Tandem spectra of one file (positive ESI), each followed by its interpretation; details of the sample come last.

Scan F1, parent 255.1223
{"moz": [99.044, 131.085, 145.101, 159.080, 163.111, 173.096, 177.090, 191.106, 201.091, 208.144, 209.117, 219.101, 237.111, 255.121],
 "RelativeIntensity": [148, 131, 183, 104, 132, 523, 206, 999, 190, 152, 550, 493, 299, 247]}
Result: Composition C13H19O5+; not identified further. Observed at 2.9 min.
Peaks: 99.044 C5H7O2+; 131.085 C10H11+; 145.101 C11H13+; 159.080 C11H11O+ loss of C2H8O4; 163.111 C11H15O+ loss of C2H4O4; 173.096 C12H13O+ loss of CH6O4; 177.090 C11H13O2+ loss of C2H6O3; 191.106 C12H15O2+ loss of CH2O2 + H2O; 201.091 C13H13O2+ loss of 3 H2O; 209.117 C12H17O3+ loss of CH2O2; 219.101 C13H15O3+ loss of 2 H2O; 237.111 C13H17O4+ loss of H2O; 255.121 C13H19O5+ (precursor)

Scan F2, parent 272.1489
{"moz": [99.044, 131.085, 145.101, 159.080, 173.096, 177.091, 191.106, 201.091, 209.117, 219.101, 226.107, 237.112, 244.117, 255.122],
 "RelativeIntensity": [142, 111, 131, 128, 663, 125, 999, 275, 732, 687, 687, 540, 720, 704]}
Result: Composition C13H22NO5+; not identified further. Observed at 2.9 min.
Peaks: 99.044 C5H7O2+; 131.085 C10H11+; 145.101 C11H13+; 159.080 C11H11O+; 173.096 C12H13O+ loss of CH9NO4; 177.091 C11H13O2+ loss of C2H9NO3; 191.106 C12H15O2+ loss of CH7NO3; 201.091 C13H13O2+ loss of H9NO3; 209.117 C12H17O3+ loss of CH5NO2; 219.101 C13H15O3+ loss of 2 H2O + NH3; 226.107 C11H16NO4+ loss of C2H6O; 237.112 C13H17O4+ loss of H2O + NH3; 244.117 C11H18NO5+ loss of C2H4; 255.122 C13H19O5+ loss of NH3

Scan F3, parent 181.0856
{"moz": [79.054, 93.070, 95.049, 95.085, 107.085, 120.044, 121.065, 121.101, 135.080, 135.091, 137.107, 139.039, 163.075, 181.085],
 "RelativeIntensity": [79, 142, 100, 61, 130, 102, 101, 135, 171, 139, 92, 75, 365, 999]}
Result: Composition C10H13O3+; not identified further. Observed at 2.9 min.
Peaks: 79.054 C6H7+; 93.070 C7H9+ loss of C3H4O3; 95.049 C6H7O+ loss of C4H6O2; 95.085 C7H11+ loss of C3H2O3; 107.085 C8H11+ loss of C2H2O3; 121.065 C8H9O+ loss of C2H4O2; 135.080 C9H11O+ loss of CH2O2; 139.039 C7H7O3+ loss of C3H6; 163.075 C10H11O2+ loss of H2O; 181.085 C10H13O3+ (precursor)

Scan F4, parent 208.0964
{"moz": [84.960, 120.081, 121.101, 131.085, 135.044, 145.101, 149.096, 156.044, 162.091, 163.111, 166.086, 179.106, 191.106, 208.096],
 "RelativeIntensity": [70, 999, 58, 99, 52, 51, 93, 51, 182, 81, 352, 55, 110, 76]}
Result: Composition C11H14NO3+; not identified further. Likely class: Carboxylic acids and derivatives. Observed at 3.0 min.
Peaks: 120.081 C8H10N+ loss of C3H4O3; 131.085 C10H11+ loss of CH3NO3; 135.044 C8H7O2+ loss of C3H7NO; 149.096 C10H13O+ loss of CHNO2; 156.044 C10H6NO+ loss of CH8O2; 162.091 C10H12NO+ loss of CH2O2; 166.086 C9H12NO2+ loss of C2H2O; 208.096 C11H14NO3+ (precursor)

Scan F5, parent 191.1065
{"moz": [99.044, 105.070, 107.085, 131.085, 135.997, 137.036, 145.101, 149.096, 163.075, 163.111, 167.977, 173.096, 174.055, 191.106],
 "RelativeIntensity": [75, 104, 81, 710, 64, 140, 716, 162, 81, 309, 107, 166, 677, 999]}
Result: Composition C12H15O2+; not identified further. Observed at 3.0 min.
Peaks: 99.044 C5H7O2+ loss of C7H8; 105.070 C8H9+ loss of C4H6O2; 107.085 C8H11+ loss of C4H4O2; 131.085 C10H11+ loss of C2H4O2; 145.101 C11H13+ loss of CH2O2; 149.096 C10H13O+ loss of C2H2O; 163.075 C10H11O2+ loss of C2H4; 163.111 C11H15O+ loss of CO; 173.096 C12H13O+ loss of H2O; 191.106 C12H15O2+ (precursor)

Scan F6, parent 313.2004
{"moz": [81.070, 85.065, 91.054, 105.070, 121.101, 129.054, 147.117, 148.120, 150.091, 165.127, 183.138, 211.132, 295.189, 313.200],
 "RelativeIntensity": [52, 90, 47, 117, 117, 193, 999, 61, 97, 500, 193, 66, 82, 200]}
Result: Tentative composition C17H29O5+. Observed at 3.1 min.
Peaks: 81.070 C6H9+; 85.065 C5H9O+; 91.054 C7H7+; 105.070 C8H9+; 129.054 C6H9O3+; 165.127 C11H17O+; 183.138 C11H19O2+; 211.132 C12H19O3+; 295.189 C17H27O4+ loss of H2O; 313.200 C17H29O5+ (precursor)

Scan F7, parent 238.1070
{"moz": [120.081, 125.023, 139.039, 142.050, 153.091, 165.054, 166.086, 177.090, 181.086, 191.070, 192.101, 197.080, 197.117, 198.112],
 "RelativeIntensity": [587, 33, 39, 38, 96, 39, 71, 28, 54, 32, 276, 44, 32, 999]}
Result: C12H16NO4+; most likely C12H15NO4 as [M+H]+. No structure assigned. Observed at 3.1 min.
Peaks: 120.081 C8H10N+; 153.091 C9H13O2+ loss of C3H3NO2; 166.086 C9H12NO2+ loss of C3H4O2; 181.086 C10H13O3+ loss of C2H3NO; 192.101 C11H14NO2+ loss of CH2O2; 197.080 C10H13O4+ loss of C2H3N

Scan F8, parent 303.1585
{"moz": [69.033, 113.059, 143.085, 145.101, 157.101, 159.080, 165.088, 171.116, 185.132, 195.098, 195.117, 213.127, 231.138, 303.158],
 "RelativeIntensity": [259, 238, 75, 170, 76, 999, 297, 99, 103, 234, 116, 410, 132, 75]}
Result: Composition C18H23O4+; not identified further. Observed at 3.1 min.
Peaks: 69.033 C4H5O+; 113.059 C6H9O2+; 143.085 C11H11+; 145.101 C11H13+; 157.101 C12H13+; 159.080 C11H11O+; 171.116 C13H15+; 185.132 C14H17+; 195.117 C15H15+; 213.127 C15H17O+ loss of C3H6O3; 231.138 C15H19O2+ loss of C3H4O2; 303.158 C18H23O4+ (precursor)

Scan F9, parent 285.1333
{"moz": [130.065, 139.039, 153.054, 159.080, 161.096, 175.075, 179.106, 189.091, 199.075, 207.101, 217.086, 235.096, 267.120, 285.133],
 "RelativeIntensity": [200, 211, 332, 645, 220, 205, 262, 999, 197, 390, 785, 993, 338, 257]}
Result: C14H21O6+; most likely C14H20O6 as [M+H]+. No structure assigned. Observed at 3.1 min.
Peaks: 139.039 C7H7O3+; 153.054 C8H9O3+; 159.080 C11H11O+; 161.096 C11H13O+; 175.075 C11H11O2+; 179.106 C11H15O2+; 189.091 C12H13O2+ loss of C2H8O4; 199.075 C13H11O2+ loss of CH10O4; 207.101 C12H15O3+ loss of C2H6O3; 217.086 C13H13O3+ loss of CH8O3; 235.096 C13H15O4+ loss of CH6O2; 285.133 C14H21O6+ (precursor)

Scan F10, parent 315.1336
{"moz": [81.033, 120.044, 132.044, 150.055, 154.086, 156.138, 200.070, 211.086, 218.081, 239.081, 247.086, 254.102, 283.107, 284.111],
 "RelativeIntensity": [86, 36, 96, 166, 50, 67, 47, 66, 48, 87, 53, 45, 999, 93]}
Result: Tentative composition C17H19N2O4+. Observed at 3.1 min.
Peaks: 81.033 C5H5O+; 132.044 C8H6NO+; 150.055 C8H8NO2+; 154.086 C8H12NO2+; 200.070 C12H10NO2+; 211.086 C13H11N2O+; 218.081 C12H12NO3+ loss of C5H7NO; 239.081 C14H11N2O2+ loss of C3H8O2; 247.086 C16H11N2O+ loss of CH8O3; 283.107 C16H15N2O3+ loss of CH4O

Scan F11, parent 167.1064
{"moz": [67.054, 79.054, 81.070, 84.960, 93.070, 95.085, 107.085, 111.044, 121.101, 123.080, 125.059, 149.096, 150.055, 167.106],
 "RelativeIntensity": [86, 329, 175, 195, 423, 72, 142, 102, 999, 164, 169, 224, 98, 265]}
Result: Composition C10H15O2+; not identified further. Observed at 3.1 min.
Peaks: 67.054 C5H7+; 79.054 C6H7+ loss of C4H8O2; 81.070 C6H9+ loss of C4H6O2; 93.070 C7H9+ loss of C3H6O2; 95.085 C7H11+ loss of C3H4O2; 107.085 C8H11+ loss of C2H4O2; 111.044 C6H7O2+ loss of C4H8; 123.080 C8H11O+ loss of C2H4O; 125.059 C7H9O2+ loss of C3H6; 149.096 C10H13O+ loss of H2O; 167.106 C10H15O2+ (precursor)

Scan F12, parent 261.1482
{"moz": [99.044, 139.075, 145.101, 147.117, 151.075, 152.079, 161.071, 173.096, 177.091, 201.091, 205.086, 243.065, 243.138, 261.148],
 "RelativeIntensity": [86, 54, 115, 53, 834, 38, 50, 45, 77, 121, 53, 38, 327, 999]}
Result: Composition C16H21O3+; not identified further. Observed at 3.1 min.
Peaks: 99.044 C5H7O2+; 139.075 C8H11O2+; 145.101 C11H13+; 151.075 C9H11O2+; 173.096 C12H13O+ loss of C4H8O2; 177.091 C11H13O2+ loss of C5H8O; 201.091 C13H13O2+ loss of C3H8O; 205.086 C12H13O3+ loss of C4H8; 243.138 C16H19O2+ loss of H2O; 261.148 C16H21O3+ (precursor)

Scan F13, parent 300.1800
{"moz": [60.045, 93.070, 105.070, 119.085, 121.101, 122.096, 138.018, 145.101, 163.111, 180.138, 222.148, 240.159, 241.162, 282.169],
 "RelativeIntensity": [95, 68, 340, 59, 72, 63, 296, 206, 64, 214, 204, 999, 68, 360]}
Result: Composition C15H26NO5+; not identified further. Observed at 3.2 min.
Peaks: 60.045 C2H6NO+; 93.070 C7H9+; 105.070 C8H9+; 119.085 C9H11+; 122.096 C8H12N+; 138.018 C6H4NO3+; 145.101 C11H13+; 163.111 C11H15O+; 180.138 C11H18NO+; 222.148 C13H20NO2+ loss of C2H6O3; 240.159 C13H22NO3+ loss of C2H4O2; 282.169 C15H24NO4+ loss of H2O

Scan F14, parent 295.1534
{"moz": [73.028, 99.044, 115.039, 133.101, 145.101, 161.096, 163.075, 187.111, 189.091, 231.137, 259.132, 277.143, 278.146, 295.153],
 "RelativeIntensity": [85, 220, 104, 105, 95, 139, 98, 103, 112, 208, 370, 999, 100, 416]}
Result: C16H23O5+; most likely C16H22O5 as [M+H]+. No structure assigned. Observed at 3.2 min.
Peaks: 73.028 C3H5O2+; 99.044 C5H7O2+; 115.039 C5H7O3+; 145.101 C11H13+; 161.096 C11H13O+; 163.075 C10H11O2+; 187.111 C13H15O+; 189.091 C12H13O2+; 231.137 C15H19O2+ loss of CH2O2 + H2O; 259.132 C16H19O3+ loss of 2 H2O; 277.143 C16H21O4+ loss of H2O; 295.153 C16H23O5+ (precursor)

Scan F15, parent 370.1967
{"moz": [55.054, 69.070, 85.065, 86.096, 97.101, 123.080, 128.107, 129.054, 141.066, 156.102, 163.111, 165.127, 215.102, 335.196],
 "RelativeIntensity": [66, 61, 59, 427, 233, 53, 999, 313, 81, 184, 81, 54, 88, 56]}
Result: C17H28N3O6+; most likely C17H27N3O6 as [M+H]+. No structure assigned. Observed at 3.2 min.
Peaks: 55.054 C4H7+; 69.070 C5H9+; 85.065 C5H9O+; 86.096 C5H12N+; 97.101 C7H13+; 123.080 C8H11O+; 128.107 C7H14NO+; 129.054 C6H9O3+; 141.066 C6H9N2O2+; 156.102 C8H14NO2+; 163.111 C11H15O+; 165.127 C11H17O+; 215.102 C9H15N2O4+

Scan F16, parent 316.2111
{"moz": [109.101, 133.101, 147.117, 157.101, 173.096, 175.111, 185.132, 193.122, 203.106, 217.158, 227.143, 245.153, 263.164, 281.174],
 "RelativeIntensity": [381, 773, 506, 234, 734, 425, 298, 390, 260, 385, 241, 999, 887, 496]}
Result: C16H30NO5+; most likely C16H26O5 as [M+NH4]+. No structure assigned. Observed at 3.2 min.
Peaks: 109.101 C8H13+; 157.101 C12H13+; 173.096 C12H13O+; 185.132 C14H17+; 203.106 C13H15O2+; 217.158 C15H21O+ loss of CH9NO4; 227.143 C16H19O+ loss of H11NO4; 245.153 C16H21O2+ loss of H9NO3; 263.164 C16H23O3+ loss of 2 H2O + NH3; 281.174 C16H25O4+ loss of H2O + NH3

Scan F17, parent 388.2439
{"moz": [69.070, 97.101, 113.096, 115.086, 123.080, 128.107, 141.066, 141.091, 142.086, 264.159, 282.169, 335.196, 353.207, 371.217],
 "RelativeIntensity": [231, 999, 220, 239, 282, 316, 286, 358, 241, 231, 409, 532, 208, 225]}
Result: C18H34N3O6+; most likely C18H30N2O6 as [M+NH4]+. No structure assigned. Observed at 3.2 min.
Peaks: 69.070 C5H9+; 97.101 C7H13+; 113.096 C7H13O+; 115.086 C5H11N2O+; 123.080 C8H11O+; 128.107 C7H14NO+; 141.066 C6H9N2O2+; 141.091 C8H13O2+; 142.086 C7H12NO2+; 264.159 C15H22NO3+; 282.169 C15H24NO4+; 335.196 C18H27N2O4+ loss of 2 H2O + NH3; 353.207 C18H29N2O5+ loss of H2O + NH3; 371.217 C18H31N2O6+ loss of NH3

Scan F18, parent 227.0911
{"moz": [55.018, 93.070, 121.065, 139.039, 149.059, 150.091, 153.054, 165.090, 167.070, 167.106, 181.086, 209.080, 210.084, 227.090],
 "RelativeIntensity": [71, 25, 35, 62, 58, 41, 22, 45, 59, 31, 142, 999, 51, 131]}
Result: C11H15O5+; most likely C11H14O5 as [M+H]+. No structure assigned. Observed at 3.2 min.
Peaks: 55.018 C3H3O+; 139.039 C7H7O3+ loss of C4H8O2; 149.059 C9H9O2+ loss of C2H6O3; 165.090 C10H13O2+ loss of CH2O3; 167.070 C9H11O3+ loss of C2H4O2; 181.086 C10H13O3+ loss of CH2O2; 209.080 C11H13O4+ loss of H2O; 227.090 C11H15O5+ (precursor)

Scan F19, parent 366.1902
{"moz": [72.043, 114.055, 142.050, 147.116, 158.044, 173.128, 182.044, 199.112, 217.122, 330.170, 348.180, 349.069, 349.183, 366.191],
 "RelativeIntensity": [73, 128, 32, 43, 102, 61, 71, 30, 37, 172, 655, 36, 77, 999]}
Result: C19H28NO6+; most likely C19H27NO6 as [M+H]+. No structure assigned. Observed at 3.2 min.
Peaks: 114.055 C5H8NO2+; 142.050 C6H8NO3+; 158.044 C6H8NO4+; 182.044 C8H8NO4+; 199.112 C14H15O+; 217.122 C14H17O2+; 330.170 C19H24NO4+ loss of 2 H2O; 348.180 C19H26NO5+ loss of H2O; 366.191 C19H28NO6+ (precursor)

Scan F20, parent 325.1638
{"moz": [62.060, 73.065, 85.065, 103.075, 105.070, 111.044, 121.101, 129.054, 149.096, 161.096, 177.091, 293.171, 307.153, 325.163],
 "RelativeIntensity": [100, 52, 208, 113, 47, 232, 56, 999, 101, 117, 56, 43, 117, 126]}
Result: C17H25O6+; most likely C17H24O6 as [M+H]+. No structure assigned. Observed at 3.2 min.
Peaks: 73.065 C4H9O+; 85.065 C5H9O+; 103.075 C5H11O2+; 105.070 C8H9+; 111.044 C6H7O2+; 129.054 C6H9O3+; 149.096 C10H13O+; 161.096 C11H13O+; 177.091 C11H13O2+; 307.153 C17H23O5+ loss of H2O; 325.163 C17H25O6+ (precursor)

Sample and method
Species: Alternaria
Acquired on: Q Exactive
Preparation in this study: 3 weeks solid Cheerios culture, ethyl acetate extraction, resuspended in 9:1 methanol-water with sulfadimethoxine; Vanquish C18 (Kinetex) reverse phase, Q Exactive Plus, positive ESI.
Time: 3 weeks
Extract: ethyl acetate
Material: fungal culture extract
Method: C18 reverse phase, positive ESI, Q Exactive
Dataset: Chemical and Genetic Fungal Diversity
